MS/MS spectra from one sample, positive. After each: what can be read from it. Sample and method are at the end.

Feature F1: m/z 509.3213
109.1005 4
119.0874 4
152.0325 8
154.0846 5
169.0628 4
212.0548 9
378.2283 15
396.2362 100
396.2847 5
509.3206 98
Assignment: Ion C25H46N2NaO7+, likely [M+Na]+ of C25H46N2O7; structure open. Confidence 0.97. RT 9.8 min.
Fragment ions: 109.1005: C8H13+; 152.0325: C5H7NNaO3+; 154.0846: C6H13NNaO2+; 396.2362: C19H35NNaO6+ (C6H11NO lost); 509.3206: precursor
Chance of each structure for C25H46N2O7 [M+Na]+: Gageotetrin A, CCC(C)CCCCCCCC(O)CC(=O)NC(CCC(=O)O)C(=O)NC(CC(C)C)C(=O)O (0.14); CCCCCCCCCCCC(O)CC(=O)NC(CCC(=O)O)C(=O)NC(C(=O)O)C(C)CC (in silico) (0.09); CCCCCCCCCCCC(O)CC(=O)NC(CCC(=O)O)C(=O)NC(CC(C)C)C(=O)O (in silico) (0.05); not listed (0.72)

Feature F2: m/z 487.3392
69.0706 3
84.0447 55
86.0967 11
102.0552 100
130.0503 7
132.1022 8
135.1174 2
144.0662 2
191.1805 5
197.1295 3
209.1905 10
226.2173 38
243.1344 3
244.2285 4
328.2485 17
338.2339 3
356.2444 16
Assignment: Ion C25H47N2O7+, likely [M+H]+ of C25H46N2O7; structure open. Class: Carboxylic acids and derivatives. Confidence 1.00. RT 9.7 min.
Fragment ions: 84.0447: C4H6NO+; 86.0967: C5H12N+; 102.0552: C4H8NO2+; 130.0503: C5H8NO3+; 132.1022: C6H14NO2+; 191.1805: C14H23+; 209.1905: C14H25O+; 226.2173: C14H28NO+; 328.2485: C18H34NO4+ (C7H13NO3 lost); 356.2444: C19H34NO5+ (C6H13NO2 lost)
Chance of each structure for C25H46N2O7 [M+H]+: Gageotetrin A, CCC(C)CCCCCCCC(O)CC(=O)NC(CCC(=O)O)C(=O)NC(CC(C)C)C(=O)O (0.13); CCCCCCCCCCCC(O)CC(=O)NC(CCC(=O)O)C(=O)NC(CC(C)C)C(=O)O (in silico) (0.06); CCCCCCCCCCCC(O)CC(=O)NC(CCC(=O)O)C(=O)NC(C(=O)O)C(C)CC (in silico) (0.03); not listed (0.78)

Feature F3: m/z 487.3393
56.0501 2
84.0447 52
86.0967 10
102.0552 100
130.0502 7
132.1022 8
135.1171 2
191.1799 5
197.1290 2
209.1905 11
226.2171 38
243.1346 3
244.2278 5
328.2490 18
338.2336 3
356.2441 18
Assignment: Ion C25H47N2O7+, likely [M+H]+ of C25H46N2O7; structure open. Class: Carboxylic acids and derivatives. Confidence 1.00. RT 9.9 min.
Fragment ions: 84.0447: C4H6NO+; 86.0967: C5H12N+; 102.0552: C4H8NO2+; 130.0502: C5H8NO3+; 132.1022: C6H14NO2+; 191.1799: C14H23+; 209.1905: C14H25O+; 226.2171: C14H28NO+; 244.2278: C14H30NO2+; 328.2490: C18H34NO4+ (C7H13NO3 lost); 356.2441: C19H34NO5+ (C6H13NO2 lost)
Chance of each structure for C25H46N2O7 [M+H]+: Gageotetrin A, CCC(C)CCCCCCCC(O)CC(=O)NC(CCC(=O)O)C(=O)NC(CC(C)C)C(=O)O (0.13); CCCCCCCCCCCC(O)CC(=O)NC(CCC(=O)O)C(=O)NC(CC(C)C)C(=O)O (in silico) (0.06); CCCCCCCCCCCC(O)CC(=O)NC(CCC(=O)O)C(=O)NC(C(=O)O)C(C)CC (in silico) (0.03); not listed (0.78)

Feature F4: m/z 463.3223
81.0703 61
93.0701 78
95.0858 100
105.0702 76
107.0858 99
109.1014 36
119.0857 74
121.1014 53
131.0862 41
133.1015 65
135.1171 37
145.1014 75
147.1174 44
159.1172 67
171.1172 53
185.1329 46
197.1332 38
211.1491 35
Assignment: Ion formula probably C31H43O3+. Confidence 0.81. RT 9.7 min.
Fragment ions: 81.0703: C6H9+; 93.0701: C7H9+; 95.0858: C7H11+; 105.0702: C8H9+; 107.0858: C8H11+; 109.1014: C8H13+; 119.0857: C9H11+; 121.1014: C9H13+; 131.0862: C10H11+; 133.1015: C10H13+; 135.1171: C10H15+; 145.1014: C11H13+; 147.1174: C11H15+; 159.1172: C12H15+; 171.1172: C13H15+; 185.1329: C14H17+; 197.1332: C15H17+; 211.1491: C16H19+

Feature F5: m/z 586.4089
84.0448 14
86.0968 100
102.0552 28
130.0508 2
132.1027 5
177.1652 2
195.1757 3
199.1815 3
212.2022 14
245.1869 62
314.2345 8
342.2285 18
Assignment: Ion C30H56N3O8+, likely [M+H]+ of C30H55N3O8; structure open. Confidence 0.99. RT 10.0 min.
Fragment ions: 84.0448: C4H6NO+; 86.0968: C5H12N+; 102.0552: C4H8NO2+; 132.1027: C6H14NO2+; 212.2022: C13H26NO+; 245.1869: C12H25N2O3+; 314.2345: C17H32NO4+; 342.2285: C18H32NO5+

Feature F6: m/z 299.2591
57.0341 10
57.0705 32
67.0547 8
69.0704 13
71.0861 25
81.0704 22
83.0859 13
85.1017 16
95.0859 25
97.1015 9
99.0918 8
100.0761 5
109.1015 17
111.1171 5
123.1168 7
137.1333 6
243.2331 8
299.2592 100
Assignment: Ion formula C18H35O3+; adduct and structure open. Confidence 1.00. RT 9.2 min.
Fragment ions: 57.0341: C3H5O+; 57.0705: C4H9+; 67.0547: C5H7+; 69.0704: C5H9+; 71.0861: C5H11+; 81.0704: C6H9+; 83.0859: C6H11+; 85.1017: C6H13+; 95.0859: C7H11+; 97.1015: C7H13+; 109.1015: C8H13+ (C10H22O3 lost); 111.1171: C8H15+ (C10H20O3 lost); 123.1168: C9H15+ (C9H20O3 lost); 137.1333: C10H17+ (C8H18O3 lost); 243.2331: C15H31O2+ (C3H4O lost); 299.2592: precursor

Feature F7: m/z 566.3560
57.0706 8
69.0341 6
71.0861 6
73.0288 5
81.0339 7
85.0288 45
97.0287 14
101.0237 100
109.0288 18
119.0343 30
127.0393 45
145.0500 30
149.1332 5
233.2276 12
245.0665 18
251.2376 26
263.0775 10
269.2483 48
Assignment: Ion C27H52NO11+, likely [M+NH4]+ of C27H48O11; structure open. Class: Saccharolipids. Confidence 0.99. RT 8.7 min.
Fragment ions: 57.0706: C4H9+; 69.0341: C4H5O+; 71.0861: C5H11+; 73.0288: C3H5O2+; 81.0339: C5H5O+; 85.0288: C4H5O2+; 97.0287: C5H5O2+; 101.0237: C4H5O3+; 109.0288: C6H5O2+; 119.0343: C4H7O4+; 127.0393: C6H7O3+; 145.0500: C6H9O4+; 149.1332: C11H17+; 233.2276: C17H29+; 245.0665: C10H13O7+; 251.2376: C17H31O+; 263.0775: C10H15O8+; 269.2483: C17H33O2+

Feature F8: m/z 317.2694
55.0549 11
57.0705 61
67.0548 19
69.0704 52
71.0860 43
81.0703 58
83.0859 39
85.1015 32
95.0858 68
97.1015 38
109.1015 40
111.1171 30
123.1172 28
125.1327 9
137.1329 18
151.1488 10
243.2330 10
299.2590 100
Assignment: Ion formula C18H37O4+; adduct and structure open. Confidence 1.00. RT 9.0 min.
Fragment ions: 55.0549: C4H7+; 57.0705: C4H9+; 67.0548: C5H7+; 69.0704: C5H9+; 71.0860: C5H11+; 81.0703: C6H9+; 83.0859: C6H11+; 85.1015: C6H13+; 95.0858: C7H11+; 97.1015: C7H13+; 109.1015: C8H13+; 111.1171: C8H15+; 123.1172: C9H15+ (C9H22O4 lost); 125.1327: C9H17+ (C9H20O4 lost); 137.1329: C10H17+ (C8H20O4 lost); 151.1488: C11H19+ (C7H18O4 lost); 243.2330: C15H31O2+ (C3H6O2 lost); 299.2590: C18H35O3+ (H2O lost)

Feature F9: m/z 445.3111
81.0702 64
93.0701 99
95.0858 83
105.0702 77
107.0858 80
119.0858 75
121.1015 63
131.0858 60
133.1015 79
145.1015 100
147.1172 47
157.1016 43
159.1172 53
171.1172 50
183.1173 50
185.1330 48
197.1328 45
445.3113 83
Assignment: Ion formula probably C31H41O2+. Confidence 0.55. RT 9.9 min.
Fragment ions: 81.0702: C6H9+; 93.0701: C7H9+; 95.0858: C7H11+; 105.0702: C8H9+; 107.0858: C8H11+; 119.0858: C9H11+; 121.1015: C9H13+; 131.0858: C10H11+; 133.1015: C10H13+; 145.1015: C11H13+; 147.1172: C11H15+; 157.1016: C12H13+; 159.1172: C12H15+; 171.1172: C13H15+; 183.1173: C14H15+; 185.1330: C14H17+; 197.1328: C15H17+; 445.3113: precursor

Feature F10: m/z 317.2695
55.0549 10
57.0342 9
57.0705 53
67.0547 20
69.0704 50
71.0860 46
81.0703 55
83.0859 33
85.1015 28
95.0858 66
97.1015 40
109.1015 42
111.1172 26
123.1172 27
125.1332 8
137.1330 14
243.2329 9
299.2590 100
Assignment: Ion formula C18H37O4+; adduct and structure open. Confidence 1.00. RT 9.2 min.
Fragment ions: 55.0549: C4H7+; 57.0342: C3H5O+; 57.0705: C4H9+; 67.0547: C5H7+; 69.0704: C5H9+; 71.0860: C5H11+; 81.0703: C6H9+; 83.0859: C6H11+; 85.1015: C6H13+; 95.0858: C7H11+; 97.1015: C7H13+; 109.1015: C8H13+; 111.1172: C8H15+; 123.1172: C9H15+ (C9H22O4 lost); 125.1332: C9H17+ (C9H20O4 lost); 137.1330: C10H17+ (C8H20O4 lost); 243.2329: C15H31O2+ (C3H6O2 lost); 299.2590: C18H35O3+ (H2O lost)

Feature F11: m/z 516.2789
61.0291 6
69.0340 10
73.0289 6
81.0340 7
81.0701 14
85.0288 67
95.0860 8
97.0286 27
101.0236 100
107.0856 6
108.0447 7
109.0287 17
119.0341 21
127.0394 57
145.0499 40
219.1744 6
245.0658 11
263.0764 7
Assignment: Ion C25H42NO10+, likely [M+NH4]+ of C25H38O10; structure open. Confidence 0.99. RT 9.0 min.
Fragment ions: 61.0291: C2H5O2+; 69.0340: C4H5O+; 73.0289: C3H5O2+; 81.0340: C5H5O+; 81.0701: C6H9+; 85.0288: C4H5O2+; 95.0860: C7H11+; 97.0286: C5H5O2+; 101.0236: C4H5O3+; 107.0856: C8H11+; 109.0287: C6H5O2+; 119.0341: C4H7O4+; 127.0394: C6H7O3+; 145.0499: C6H9O4+; 219.1744: C15H23O+; 245.0658: C10H13O7+; 263.0764: C10H15O8+

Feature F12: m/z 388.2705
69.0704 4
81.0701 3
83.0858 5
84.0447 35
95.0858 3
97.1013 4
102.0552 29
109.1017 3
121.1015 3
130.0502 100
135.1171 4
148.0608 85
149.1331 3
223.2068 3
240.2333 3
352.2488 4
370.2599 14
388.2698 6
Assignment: Ion C20H38NO6+, likely [M+H]+ of C20H37NO6; structure open. Confidence 0.99. RT 9.4 min.
Fragment ions: 83.0858: C6H11+; 84.0447: C4H6NO+; 97.1013: C7H13+; 102.0552: C4H8NO2+; 130.0502: C5H8NO3+; 135.1171: C10H15+; 148.0608: C5H10NO4+; 370.2599: C20H36NO5+ (H2O lost); 388.2698: precursor

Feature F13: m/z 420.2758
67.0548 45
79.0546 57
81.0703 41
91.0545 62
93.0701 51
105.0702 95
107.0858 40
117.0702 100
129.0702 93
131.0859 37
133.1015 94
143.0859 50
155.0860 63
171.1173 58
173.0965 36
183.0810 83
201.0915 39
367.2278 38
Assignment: Ion formula C24H38NO5+; adduct and structure open. Confidence 1.00. RT 8.6 min.
Fragment ions: 67.0548: C5H7+; 79.0546: C6H7+; 81.0703: C6H9+; 91.0545: C7H7+; 93.0701: C7H9+; 105.0702: C8H9+; 107.0858: C8H11+; 117.0702: C9H9+; 129.0702: C10H9+; 131.0859: C10H11+; 133.1015: C10H13+; 143.0859: C11H11+; 155.0860: C12H11+; 171.1173: C13H15+; 173.0965: C12H13O+; 183.0810: C13H11O+; 201.0915: C13H13O2+; 367.2278: C24H31O3+ (2 H2O + NH3 lost)

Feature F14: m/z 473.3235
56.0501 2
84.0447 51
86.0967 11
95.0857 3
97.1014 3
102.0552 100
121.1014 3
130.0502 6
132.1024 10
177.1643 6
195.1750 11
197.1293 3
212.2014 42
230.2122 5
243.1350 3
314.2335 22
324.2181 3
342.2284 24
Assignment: Ion C24H45N2O7+, likely [M+H]+ of C24H44N2O7; structure open. Class: Carboxylic acids and derivatives. Confidence 1.00. RT 9.3 min.
Fragment ions: 84.0447: C4H6NO+; 86.0967: C5H12N+; 102.0552: C4H8NO2+; 130.0502: C5H8NO3+; 132.1024: C6H14NO2+; 177.1643: C13H21+; 195.1750: C13H23O+; 212.2014: C13H26NO+; 230.2122: C13H28NO2+; 314.2335: C17H32NO4+ (C7H13NO3 lost); 342.2284: C18H32NO5+ (C6H13NO2 lost)
Chance of each structure for C24H44N2O7 [M+H]+: CCCCCCCCCCC(O)CC(=O)NC(CCC(=O)O)C(=O)NC(CC(C)C)C(=O)O (in silico) (0.06); CCCCCCCCCCC(O)CC(=O)NC(CCC(=O)O)C(=O)NC(C(=O)O)C(C)CC (in silico) (0.04); not listed (0.90)

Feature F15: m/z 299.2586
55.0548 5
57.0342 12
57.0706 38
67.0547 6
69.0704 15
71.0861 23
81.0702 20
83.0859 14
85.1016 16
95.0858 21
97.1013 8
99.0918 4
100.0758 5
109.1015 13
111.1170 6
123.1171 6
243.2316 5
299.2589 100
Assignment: Ion formula C18H35O3+; adduct and structure open. Class: Glycerolipids. Confidence 1.00. RT 9.1 min.
Fragment ions: 55.0548: C4H7+; 57.0342: C3H5O+; 57.0706: C4H9+; 67.0547: C5H7+; 69.0704: C5H9+; 71.0861: C5H11+; 81.0702: C6H9+; 83.0859: C6H11+; 85.1016: C6H13+; 95.0858: C7H11+; 97.1013: C7H13+; 109.1015: C8H13+ (C10H22O3 lost); 111.1170: C8H15+ (C10H20O3 lost); 123.1171: C9H15+ (C9H20O3 lost); 243.2316: C15H31O2+ (C3H4O lost); 299.2589: precursor

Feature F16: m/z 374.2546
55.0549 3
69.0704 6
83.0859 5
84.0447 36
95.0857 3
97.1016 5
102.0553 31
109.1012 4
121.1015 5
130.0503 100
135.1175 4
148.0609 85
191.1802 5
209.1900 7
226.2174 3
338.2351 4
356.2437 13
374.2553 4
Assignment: Ion C19H36NO6+, likely [M+H]+ of C19H35NO6; structure open. Confidence 1.00. RT 9.0 min.
Fragment ions: 69.0704: C5H9+; 83.0859: C6H11+; 84.0447: C4H6NO+; 97.1016: C7H13+; 102.0553: C4H8NO2+; 121.1015: C9H13+; 130.0503: C5H8NO3+; 135.1175: C10H15+; 148.0609: C5H10NO4+; 191.1802: C14H23+ (C5H13NO6 lost); 209.1900: C14H25O+ (C5H11NO5 lost); 356.2437: C19H34NO5+ (H2O lost); 374.2553: precursor
Chance of each structure for C19H35NO6 [M+H]+: 3-hydroxytetradecanoyl glutamic acid, CCCCCCCCCCCC(O)CC(=O)NC(CCC(=O)O)C(=O)O (in silico) (0.12); not listed (0.88)

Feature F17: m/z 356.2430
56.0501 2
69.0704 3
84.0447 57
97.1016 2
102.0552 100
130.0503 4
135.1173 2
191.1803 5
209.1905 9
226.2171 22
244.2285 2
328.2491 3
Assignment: Ion formula C19H34NO5+; adduct and structure open. Class: Carboxylic acids and derivatives. Confidence 1.00. RT 9.9 min.
Fragment ions: 84.0447: C4H6NO+; 102.0552: C4H8NO2+; 191.1803: C14H23+ (C5H11NO5 lost); 209.1905: C14H25O+ (C5H9NO4 lost); 226.2171: C14H28NO+ (C5H6O4 lost)

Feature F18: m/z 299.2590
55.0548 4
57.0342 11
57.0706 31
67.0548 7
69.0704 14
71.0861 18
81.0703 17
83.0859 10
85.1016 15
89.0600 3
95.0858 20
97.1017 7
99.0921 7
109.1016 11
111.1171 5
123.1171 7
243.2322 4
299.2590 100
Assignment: Ion formula C18H35O3+; adduct and structure open. Confidence 1.00. RT 9.0 min.
Fragment ions: 55.0548: C4H7+; 57.0342: C3H5O+; 57.0706: C4H9+; 67.0548: C5H7+; 69.0704: C5H9+; 71.0861: C5H11+; 81.0703: C6H9+; 83.0859: C6H11+; 85.1016: C6H13+; 95.0858: C7H11+; 97.1017: C7H13+; 109.1016: C8H13+ (C10H22O3 lost); 111.1171: C8H15+ (C10H20O3 lost); 123.1171: C9H15+ (C9H20O3 lost); 243.2322: C15H31O2+ (C3H4O lost); 299.2590: precursor

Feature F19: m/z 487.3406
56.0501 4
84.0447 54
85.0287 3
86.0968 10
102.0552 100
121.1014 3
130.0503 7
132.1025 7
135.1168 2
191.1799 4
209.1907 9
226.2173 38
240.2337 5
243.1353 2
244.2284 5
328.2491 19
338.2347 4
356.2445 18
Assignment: Ion C25H47N2O7+, likely [M+H]+ of C25H46N2O7; structure open. Confidence 1.00. RT 10.0 min.
Fragment ions: 84.0447: C4H6NO+; 86.0968: C5H12N+; 102.0552: C4H8NO2+; 130.0503: C5H8NO3+; 132.1025: C6H14NO2+; 191.1799: C14H23+; 209.1907: C14H25O+; 226.2173: C14H28NO+; 240.2337: C15H30NO+; 244.2284: C14H30NO2+; 328.2491: C18H34NO4+ (C7H13NO3 lost); 356.2445: C19H34NO5+ (C6H13NO2 lost)
Chance of each structure for C25H46N2O7 [M+H]+: Gageotetrin A, CCC(C)CCCCCCCC(O)CC(=O)NC(CCC(=O)O)C(=O)NC(CC(C)C)C(=O)O (0.13); CCCCCCCCCCCC(O)CC(=O)NC(CCC(=O)O)C(=O)NC(CC(C)C)C(=O)O (in silico) (0.06); CCCCCCCCCCCC(O)CC(=O)NC(CCC(=O)O)C(=O)NC(C(=O)O)C(C)CC (in silico) (0.03); not listed (0.78)

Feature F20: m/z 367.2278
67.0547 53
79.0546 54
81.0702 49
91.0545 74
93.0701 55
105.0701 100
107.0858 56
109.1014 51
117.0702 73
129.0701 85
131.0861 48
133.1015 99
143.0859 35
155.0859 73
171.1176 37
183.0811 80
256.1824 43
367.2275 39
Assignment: Ion formula C24H31O3+; adduct and structure open. Confidence 1.00. RT 8.6 min.
Fragment ions: 67.0547: C5H7+; 79.0546: C6H7+; 81.0702: C6H9+; 91.0545: C7H7+; 93.0701: C7H9+; 105.0701: C8H9+; 107.0858: C8H11+; 109.1014: C8H13+; 117.0702: C9H9+; 129.0701: C10H9+; 131.0861: C10H11+; 133.1015: C10H13+; 143.0859: C11H11+; 155.0859: C12H11+; 171.1176: C13H15+ (C11H16O3 lost); 183.0811: C13H11O+ (C11H20O2 lost); 256.1824: C18H24O+•; 367.2275: precursor

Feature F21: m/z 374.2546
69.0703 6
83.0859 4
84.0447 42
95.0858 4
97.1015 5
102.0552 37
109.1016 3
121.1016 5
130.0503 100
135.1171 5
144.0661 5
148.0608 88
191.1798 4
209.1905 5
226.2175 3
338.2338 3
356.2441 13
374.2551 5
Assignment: Ion C19H36NO6+, likely [M+H]+ of C19H35NO6; structure open. Confidence 1.00. RT 8.8 min.
Fragment ions: 69.0703: C5H9+; 83.0859: C6H11+; 84.0447: C4H6NO+; 97.1015: C7H13+; 102.0552: C4H8NO2+; 121.1016: C9H13+; 130.0503: C5H8NO3+; 135.1171: C10H15+; 144.0661: C6H10NO3+; 148.0608: C5H10NO4+; 209.1905: C14H25O+ (C5H11NO5 lost); 356.2441: C19H34NO5+ (H2O lost); 374.2551: precursor
Chance of each structure for C19H35NO6 [M+H]+: 3-hydroxytetradecanoyl glutamic acid, CCCCCCCCCCCC(O)CC(=O)NC(CCC(=O)O)C(=O)O (in silico) (0.12); not listed (0.88)

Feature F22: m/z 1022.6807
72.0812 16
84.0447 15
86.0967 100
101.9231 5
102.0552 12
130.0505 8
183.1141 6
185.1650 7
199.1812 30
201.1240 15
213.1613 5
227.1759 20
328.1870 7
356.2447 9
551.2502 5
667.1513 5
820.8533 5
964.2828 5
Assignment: Level 3: C52H91N7O13 | [M+H]+ | Surfactin B or isomer | CC(C)CCCCCCCCC1CC(=O)NC(CCC(=O)O)C(=O)NC(CC(C)C)C(=O)NC(CC(C)C)C(=O)NC(C(C)C)C(=O)NC(CC(=O)O)C(=O)NC(CC(C)C)C(=O)NC(CC(C)C)C(=O)O1 Branching and double-bond position are not determined by this spectrum. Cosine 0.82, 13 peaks. RT 9.6 min.
Fragment ions: 72.0812: C4H10N+; 84.0447: C4H6NO+; 86.0967: C5H12N+; 102.0552: C4H8NO2+; 130.0505: C5H8NO3+; 183.1141: C9H15N2O2+; 185.1650: C10H21N2O+; 199.1812: C11H23N2O+; 201.1240: C9H17N2O3+; 213.1613: C11H21N2O2+; 227.1759: C12H23N2O2+; 328.1870: C15H26N3O5+

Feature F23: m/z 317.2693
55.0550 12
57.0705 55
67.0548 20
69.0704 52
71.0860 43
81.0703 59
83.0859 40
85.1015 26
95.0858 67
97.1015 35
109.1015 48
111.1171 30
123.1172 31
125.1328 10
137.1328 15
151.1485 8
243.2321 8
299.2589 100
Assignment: Ion formula C18H37O4+; adduct and structure open. Class: Glycerolipids. Confidence 1.00. RT 9.1 min.
Fragment ions: 55.0550: C4H7+; 57.0705: C4H9+; 67.0548: C5H7+; 69.0704: C5H9+; 71.0860: C5H11+; 81.0703: C6H9+; 83.0859: C6H11+; 85.1015: C6H13+; 95.0858: C7H11+; 97.1015: C7H13+; 109.1015: C8H13+; 111.1171: C8H15+; 123.1172: C9H15+ (C9H22O4 lost); 125.1328: C9H17+ (C9H20O4 lost); 137.1328: C10H17+ (C8H20O4 lost); 151.1485: C11H19+ (C7H18O4 lost); 243.2321: C15H31O2+ (C3H6O2 lost); 299.2589: C18H35O3+ (H2O lost)

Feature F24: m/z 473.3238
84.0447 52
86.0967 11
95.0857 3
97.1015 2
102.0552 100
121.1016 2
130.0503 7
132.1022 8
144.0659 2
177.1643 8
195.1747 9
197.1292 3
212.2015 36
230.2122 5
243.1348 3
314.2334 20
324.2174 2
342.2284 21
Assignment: Ion C24H45N2O7+, likely [M+H]+ of C24H44N2O7; structure open. Confidence 1.00. RT 9.1 min.
Fragment ions: 84.0447: C4H6NO+; 86.0967: C5H12N+; 102.0552: C4H8NO2+; 130.0503: C5H8NO3+; 132.1022: C6H14NO2+; 177.1643: C13H21+; 195.1747: C13H23O+; 212.2015: C13H26NO+; 230.2122: C13H28NO2+; 314.2334: C17H32NO4+ (C7H13NO3 lost); 342.2284: C18H32NO5+ (C6H13NO2 lost)
Chance of each structure for C24H44N2O7 [M+H]+: CCCCCCCCCCC(O)CC(=O)NC(CCC(=O)O)C(=O)NC(CC(C)C)C(=O)O (in silico) (0.06); CCCCCCCCCCC(O)CC(=O)NC(CCC(=O)O)C(=O)NC(C(=O)O)C(C)CC (in silico) (0.04); not listed (0.90)

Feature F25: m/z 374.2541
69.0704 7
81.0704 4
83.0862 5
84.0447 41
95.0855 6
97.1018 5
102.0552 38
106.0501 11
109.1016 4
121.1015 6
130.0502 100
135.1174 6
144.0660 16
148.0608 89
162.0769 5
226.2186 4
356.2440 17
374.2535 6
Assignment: Ion C19H36NO6+, likely [M+H]+ of C19H35NO6; structure open. Confidence 0.99. RT 8.7 min.
Fragment ions: 69.0704: C5H9+; 81.0704: C6H9+; 83.0862: C6H11+; 84.0447: C4H6NO+; 95.0855: C7H11+; 97.1018: C7H13+; 102.0552: C4H8NO2+; 106.0501: C3H8NO3+; 121.1015: C9H13+; 130.0502: C5H8NO3+; 135.1174: C10H15+; 144.0660: C6H10NO3+; 148.0608: C5H10NO4+; 162.0769: C6H12NO4+; 356.2440: C19H34NO5+ (H2O lost); 374.2535: precursor
Chance of each structure for C19H35NO6 [M+H]+: 3-hydroxytetradecanoyl glutamic acid, CCCCCCCCCCCC(O)CC(=O)NC(CCC(=O)O)C(=O)O (in silico) (0.12); not listed (0.88)

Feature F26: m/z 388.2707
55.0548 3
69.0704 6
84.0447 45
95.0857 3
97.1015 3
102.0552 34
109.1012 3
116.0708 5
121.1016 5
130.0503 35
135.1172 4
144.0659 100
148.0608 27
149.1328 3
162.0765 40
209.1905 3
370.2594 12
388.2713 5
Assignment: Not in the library, but it fragments like 3-hydroxytetradecanoyl glutamic acid (CCCCCCCCCCCC(O)CC(=O)NC(CCC(=O)O)C(=O)O) offset by +14.0157 = +CH2. So [M+H]+ of C20H37NO6. Probably one more CH2 (methylated form or homolog); the site is not known. The formula is firmer than the structure. RT 9.5 min.
Fragment ions: 55.0548: C4H7+; 69.0704: C5H9+; 84.0447: C4H6NO+; 95.0857: C7H11+; 97.1015: C7H13+; 102.0552: C4H8NO2+; 109.1012: C8H13+; 116.0708: C5H10NO2+; 121.1016: C9H13+; 130.0503: C5H8NO3+; 135.1172: C10H15+; 144.0659: C6H10NO3+; 148.0608: C5H10NO4+; 149.1328: C11H17+; 162.0765: C6H12NO4+; 209.1905: C14H25O+ (C6H13NO5 lost); 370.2594: C20H36NO5+ (H2O lost); 388.2713: precursor

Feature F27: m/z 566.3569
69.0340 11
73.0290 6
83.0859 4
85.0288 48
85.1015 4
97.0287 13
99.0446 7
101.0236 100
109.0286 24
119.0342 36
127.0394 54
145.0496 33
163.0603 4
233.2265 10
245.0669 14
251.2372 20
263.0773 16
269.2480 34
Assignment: Ion C27H52NO11+, likely [M+NH4]+ of C27H48O11; structure open. Confidence 0.99. RT 8.7 min.
Fragment ions: 69.0340: C4H5O+; 73.0290: C3H5O2+; 83.0859: C6H11+; 85.0288: C4H5O2+; 85.1015: C6H13+; 97.0287: C5H5O2+; 99.0446: C5H7O2+; 101.0236: C4H5O3+; 109.0286: C6H5O2+; 119.0342: C4H7O4+; 127.0394: C6H7O3+; 145.0496: C6H9O4+; 163.0603: C6H11O5+; 233.2265: C17H29+; 245.0669: C10H13O7+; 251.2372: C17H31O+; 263.0773: C10H15O8+; 269.2480: C17H33O2+

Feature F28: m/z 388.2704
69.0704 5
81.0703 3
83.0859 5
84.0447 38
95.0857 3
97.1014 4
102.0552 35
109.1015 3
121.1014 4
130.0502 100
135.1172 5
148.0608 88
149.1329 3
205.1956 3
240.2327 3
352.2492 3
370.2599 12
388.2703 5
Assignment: Ion C20H38NO6+, likely [M+H]+ of C20H37NO6; structure open. Confidence 0.99. RT 9.2 min.
Fragment ions: 69.0704: C5H9+; 83.0859: C6H11+; 84.0447: C4H6NO+; 97.1014: C7H13+; 102.0552: C4H8NO2+; 130.0502: C5H8NO3+; 135.1172: C10H15+; 148.0608: C5H10NO4+; 370.2599: C20H36NO5+ (H2O lost); 388.2703: precursor

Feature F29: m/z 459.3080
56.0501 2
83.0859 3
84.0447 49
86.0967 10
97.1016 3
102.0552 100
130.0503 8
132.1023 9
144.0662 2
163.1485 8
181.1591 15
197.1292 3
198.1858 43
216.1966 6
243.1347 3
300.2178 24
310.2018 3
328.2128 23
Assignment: Ion C23H43N2O7+, likely [M+H]+ of C23H42N2O7; structure open. Confidence 1.00. RT 8.8 min.
Fragment ions: 84.0447: C4H6NO+; 86.0967: C5H12N+; 102.0552: C4H8NO2+; 130.0503: C5H8NO3+; 132.1023: C6H14NO2+; 163.1485: C12H19+; 181.1591: C12H21O+; 198.1858: C12H24NO+; 216.1966: C12H26NO2+; 300.2178: C16H30NO4+ (C7H13NO3 lost); 328.2128: C17H30NO5+ (C6H13NO2 lost)

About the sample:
Source given for the study: AH 48
Mass spectrometer: Q Exactive
Study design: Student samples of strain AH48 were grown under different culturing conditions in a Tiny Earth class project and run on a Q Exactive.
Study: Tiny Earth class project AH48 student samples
Tags: Tiny Earth, AH 48, student experiment
Repository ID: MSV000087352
